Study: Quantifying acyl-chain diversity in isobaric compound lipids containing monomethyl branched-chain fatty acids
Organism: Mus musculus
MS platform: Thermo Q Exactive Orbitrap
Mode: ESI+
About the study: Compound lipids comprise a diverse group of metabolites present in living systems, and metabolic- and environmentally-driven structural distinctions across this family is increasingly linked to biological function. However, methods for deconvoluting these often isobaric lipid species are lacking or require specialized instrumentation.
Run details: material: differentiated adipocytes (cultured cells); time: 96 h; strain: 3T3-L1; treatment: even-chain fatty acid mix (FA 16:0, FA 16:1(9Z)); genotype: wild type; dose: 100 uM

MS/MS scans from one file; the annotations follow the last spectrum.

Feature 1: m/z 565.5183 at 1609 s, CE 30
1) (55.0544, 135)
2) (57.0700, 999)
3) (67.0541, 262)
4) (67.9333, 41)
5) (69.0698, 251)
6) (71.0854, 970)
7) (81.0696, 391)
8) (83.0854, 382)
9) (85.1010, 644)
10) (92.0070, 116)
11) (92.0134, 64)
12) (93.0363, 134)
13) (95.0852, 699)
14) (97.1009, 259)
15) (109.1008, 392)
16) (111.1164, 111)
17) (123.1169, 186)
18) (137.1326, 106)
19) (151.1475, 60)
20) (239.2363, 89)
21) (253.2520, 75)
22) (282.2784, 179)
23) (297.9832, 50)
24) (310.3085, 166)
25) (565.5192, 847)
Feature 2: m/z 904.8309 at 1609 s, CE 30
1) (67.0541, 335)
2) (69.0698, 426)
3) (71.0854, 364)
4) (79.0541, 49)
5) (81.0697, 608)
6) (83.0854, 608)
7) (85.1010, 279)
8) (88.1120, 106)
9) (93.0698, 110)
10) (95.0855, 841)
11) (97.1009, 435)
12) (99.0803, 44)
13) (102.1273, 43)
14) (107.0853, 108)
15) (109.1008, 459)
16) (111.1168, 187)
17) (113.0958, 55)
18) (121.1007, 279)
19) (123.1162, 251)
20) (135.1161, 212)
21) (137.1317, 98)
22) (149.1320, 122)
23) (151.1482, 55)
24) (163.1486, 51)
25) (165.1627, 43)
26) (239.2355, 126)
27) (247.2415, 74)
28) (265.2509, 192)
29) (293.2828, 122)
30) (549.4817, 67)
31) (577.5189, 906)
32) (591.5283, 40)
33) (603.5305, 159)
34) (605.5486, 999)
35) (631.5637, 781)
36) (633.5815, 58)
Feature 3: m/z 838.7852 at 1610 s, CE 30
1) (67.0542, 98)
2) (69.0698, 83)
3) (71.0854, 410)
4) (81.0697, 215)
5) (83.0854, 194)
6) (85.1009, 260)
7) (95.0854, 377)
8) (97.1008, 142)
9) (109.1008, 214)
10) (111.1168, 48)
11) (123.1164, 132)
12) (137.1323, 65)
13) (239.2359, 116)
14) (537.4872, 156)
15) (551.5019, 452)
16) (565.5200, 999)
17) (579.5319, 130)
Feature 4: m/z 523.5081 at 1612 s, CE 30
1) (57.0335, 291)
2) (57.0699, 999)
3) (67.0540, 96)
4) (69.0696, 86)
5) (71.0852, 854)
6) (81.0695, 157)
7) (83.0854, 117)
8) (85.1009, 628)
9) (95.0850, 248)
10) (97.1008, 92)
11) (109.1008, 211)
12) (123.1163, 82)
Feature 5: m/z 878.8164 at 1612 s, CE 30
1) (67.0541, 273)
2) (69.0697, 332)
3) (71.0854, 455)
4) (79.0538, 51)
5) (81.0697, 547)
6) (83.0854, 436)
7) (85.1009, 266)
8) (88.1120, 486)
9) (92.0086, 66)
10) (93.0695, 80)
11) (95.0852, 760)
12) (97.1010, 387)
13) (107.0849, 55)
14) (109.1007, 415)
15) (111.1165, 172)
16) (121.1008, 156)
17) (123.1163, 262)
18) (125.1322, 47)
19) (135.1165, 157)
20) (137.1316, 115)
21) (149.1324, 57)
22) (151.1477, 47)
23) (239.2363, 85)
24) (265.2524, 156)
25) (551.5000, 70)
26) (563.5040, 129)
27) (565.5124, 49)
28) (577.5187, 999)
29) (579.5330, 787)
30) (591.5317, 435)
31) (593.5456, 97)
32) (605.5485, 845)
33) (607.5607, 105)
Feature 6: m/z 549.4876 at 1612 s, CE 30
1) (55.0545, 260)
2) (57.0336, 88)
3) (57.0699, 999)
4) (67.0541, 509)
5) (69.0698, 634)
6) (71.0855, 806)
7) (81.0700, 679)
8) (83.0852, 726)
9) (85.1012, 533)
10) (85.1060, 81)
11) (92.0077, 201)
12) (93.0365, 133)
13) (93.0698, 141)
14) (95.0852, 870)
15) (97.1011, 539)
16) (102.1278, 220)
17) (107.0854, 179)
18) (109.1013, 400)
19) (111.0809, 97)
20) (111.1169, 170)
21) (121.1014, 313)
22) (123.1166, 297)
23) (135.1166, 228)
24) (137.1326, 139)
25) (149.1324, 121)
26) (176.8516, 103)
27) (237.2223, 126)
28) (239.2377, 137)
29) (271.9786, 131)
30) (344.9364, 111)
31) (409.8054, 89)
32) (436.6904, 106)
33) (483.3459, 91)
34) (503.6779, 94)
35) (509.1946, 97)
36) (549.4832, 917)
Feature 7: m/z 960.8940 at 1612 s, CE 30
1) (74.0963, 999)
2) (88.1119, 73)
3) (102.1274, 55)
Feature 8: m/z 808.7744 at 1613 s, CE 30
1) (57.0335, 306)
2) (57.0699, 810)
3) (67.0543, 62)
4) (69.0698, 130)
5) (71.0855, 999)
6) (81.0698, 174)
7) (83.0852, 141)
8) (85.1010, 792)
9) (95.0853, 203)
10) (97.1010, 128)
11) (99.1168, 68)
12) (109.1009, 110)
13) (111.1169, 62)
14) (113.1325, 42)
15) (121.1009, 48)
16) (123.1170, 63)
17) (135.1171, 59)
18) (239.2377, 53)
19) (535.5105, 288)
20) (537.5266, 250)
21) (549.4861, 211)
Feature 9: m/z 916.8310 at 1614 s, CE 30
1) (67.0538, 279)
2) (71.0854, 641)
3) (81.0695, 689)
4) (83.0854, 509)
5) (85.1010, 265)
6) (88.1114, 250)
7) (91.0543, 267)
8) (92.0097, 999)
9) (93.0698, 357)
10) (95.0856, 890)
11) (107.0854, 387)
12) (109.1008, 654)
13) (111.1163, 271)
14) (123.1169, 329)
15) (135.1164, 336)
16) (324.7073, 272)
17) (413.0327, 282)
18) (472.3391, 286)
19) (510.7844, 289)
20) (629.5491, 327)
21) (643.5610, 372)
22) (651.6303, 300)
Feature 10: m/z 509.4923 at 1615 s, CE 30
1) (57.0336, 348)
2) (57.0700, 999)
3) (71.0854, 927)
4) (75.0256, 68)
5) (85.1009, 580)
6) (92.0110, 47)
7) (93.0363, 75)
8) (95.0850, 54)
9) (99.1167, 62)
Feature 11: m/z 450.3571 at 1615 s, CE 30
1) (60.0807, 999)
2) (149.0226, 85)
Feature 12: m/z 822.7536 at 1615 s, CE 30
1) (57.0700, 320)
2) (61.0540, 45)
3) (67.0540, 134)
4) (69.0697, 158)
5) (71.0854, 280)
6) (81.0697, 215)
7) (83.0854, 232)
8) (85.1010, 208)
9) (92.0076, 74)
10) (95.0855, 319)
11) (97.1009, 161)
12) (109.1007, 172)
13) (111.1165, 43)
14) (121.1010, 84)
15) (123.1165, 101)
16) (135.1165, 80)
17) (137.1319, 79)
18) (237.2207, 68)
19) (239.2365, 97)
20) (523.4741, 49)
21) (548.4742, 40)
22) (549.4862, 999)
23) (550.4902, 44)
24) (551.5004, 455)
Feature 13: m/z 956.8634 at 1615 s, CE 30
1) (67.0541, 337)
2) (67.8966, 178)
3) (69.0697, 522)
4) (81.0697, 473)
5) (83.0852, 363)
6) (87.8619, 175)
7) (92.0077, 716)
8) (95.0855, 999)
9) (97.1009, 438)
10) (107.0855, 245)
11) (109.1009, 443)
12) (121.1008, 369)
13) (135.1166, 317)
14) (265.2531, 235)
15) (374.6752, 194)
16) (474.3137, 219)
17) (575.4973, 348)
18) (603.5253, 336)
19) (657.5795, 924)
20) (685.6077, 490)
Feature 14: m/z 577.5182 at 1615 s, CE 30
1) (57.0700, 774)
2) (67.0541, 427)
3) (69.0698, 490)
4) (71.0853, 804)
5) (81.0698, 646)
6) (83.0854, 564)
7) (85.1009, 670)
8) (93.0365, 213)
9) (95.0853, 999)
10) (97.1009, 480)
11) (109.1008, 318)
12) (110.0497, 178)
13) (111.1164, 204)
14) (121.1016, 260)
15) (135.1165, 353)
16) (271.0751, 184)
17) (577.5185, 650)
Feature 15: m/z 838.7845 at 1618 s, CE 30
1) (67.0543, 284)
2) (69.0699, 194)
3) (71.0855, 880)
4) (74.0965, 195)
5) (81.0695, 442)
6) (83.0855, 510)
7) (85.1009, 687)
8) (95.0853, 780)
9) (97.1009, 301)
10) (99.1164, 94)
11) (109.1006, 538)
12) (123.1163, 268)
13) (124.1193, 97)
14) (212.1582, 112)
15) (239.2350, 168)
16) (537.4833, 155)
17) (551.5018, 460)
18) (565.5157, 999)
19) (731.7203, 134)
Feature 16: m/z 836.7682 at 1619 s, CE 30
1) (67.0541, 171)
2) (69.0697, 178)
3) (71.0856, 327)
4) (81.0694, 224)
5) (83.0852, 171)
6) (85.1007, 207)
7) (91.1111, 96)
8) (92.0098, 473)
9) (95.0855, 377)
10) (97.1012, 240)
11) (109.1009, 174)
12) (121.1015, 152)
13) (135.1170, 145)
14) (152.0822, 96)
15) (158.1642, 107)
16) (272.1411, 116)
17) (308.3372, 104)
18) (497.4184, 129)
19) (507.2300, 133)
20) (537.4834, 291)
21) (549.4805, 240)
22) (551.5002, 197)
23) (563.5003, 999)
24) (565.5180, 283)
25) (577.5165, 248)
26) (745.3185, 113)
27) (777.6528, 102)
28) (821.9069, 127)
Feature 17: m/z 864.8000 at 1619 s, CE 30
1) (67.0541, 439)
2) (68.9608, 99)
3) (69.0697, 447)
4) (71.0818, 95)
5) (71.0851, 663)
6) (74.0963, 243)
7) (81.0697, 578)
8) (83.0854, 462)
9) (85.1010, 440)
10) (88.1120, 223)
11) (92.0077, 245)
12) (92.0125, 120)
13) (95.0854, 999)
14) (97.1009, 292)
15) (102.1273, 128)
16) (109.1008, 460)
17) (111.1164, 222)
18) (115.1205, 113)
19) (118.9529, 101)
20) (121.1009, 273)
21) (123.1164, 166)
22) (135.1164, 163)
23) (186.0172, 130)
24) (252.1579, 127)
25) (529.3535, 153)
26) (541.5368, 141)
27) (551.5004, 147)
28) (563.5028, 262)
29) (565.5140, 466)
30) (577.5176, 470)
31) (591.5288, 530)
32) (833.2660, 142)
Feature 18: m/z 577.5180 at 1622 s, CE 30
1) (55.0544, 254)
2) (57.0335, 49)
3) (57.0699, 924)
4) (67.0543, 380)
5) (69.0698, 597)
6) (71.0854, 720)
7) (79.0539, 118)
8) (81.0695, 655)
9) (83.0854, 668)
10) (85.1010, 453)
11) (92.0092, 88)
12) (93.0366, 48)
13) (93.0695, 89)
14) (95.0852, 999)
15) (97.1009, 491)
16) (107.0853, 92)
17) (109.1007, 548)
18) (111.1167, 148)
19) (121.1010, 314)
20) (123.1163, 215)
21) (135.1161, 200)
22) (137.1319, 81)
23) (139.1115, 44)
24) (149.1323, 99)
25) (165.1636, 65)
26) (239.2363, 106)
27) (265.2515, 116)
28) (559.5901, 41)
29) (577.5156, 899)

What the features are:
1 (565.5183): Composition C36H69O4+; not identified further.
2 (904.8309): Composition C57H110NO6+; not identified further. (p = 1.00)
3 (838.7852): Level 3: TG 49:0 | C52H100O6 | [M+NH4]+.
4 (523.5081): Best ion formula, uncertain: C34H67O3+.
5 (878.8164): Composition C55H108NO6+; not identified further. Class: Glycerolipids.
6 (549.4876): Main product ions: 95.0852 C7H11+, 57.0699 C4H9+. C35H65O4+; most likely C35H66O5 as [M+H-H2O]+. No structure assigned. (p = 0.95)
7 (960.8940): Composition C61H118NO6+; not identified further. Class: Glycerolipids.
8 (808.7744): C51H102NO5+; most likely C51H98O5 as [M+NH4]+. No structure assigned.
9 (916.8310): Composition C58H110NO6+; not identified further. (p = 1.00)
10 (509.4923): Best ion formula, uncertain: C33H65O3+.
11 (450.3571): Best ion formula, uncertain: C27H48NO4+. (p = 0.56)
12 (822.7536): Assigned ions: 551.5004 C35H67O4+, 549.4862 C35H65O4+, 57.0700 C4H9+. Lipid: TG 48:1 (C51H96O6, [M+NH4]+). Only the total of carbons and double bonds is known.
13 (956.8634): Best ion formula, uncertain: C61H114NO6+.
14 (577.5182): Composition C37H69O4+; not identified further. (p = 1.00)
15 (838.7845): Composition C52H104NO6+; not identified further. Class: Glycerolipids.
16 (836.7682): triacylglycerol; TG 49:1; C52H98O6; [M+NH4]+.
17 (864.8000): Composition C54H106NO6+; not identified further.
18 (577.5180): Composition C37H69O4+; not identified further.
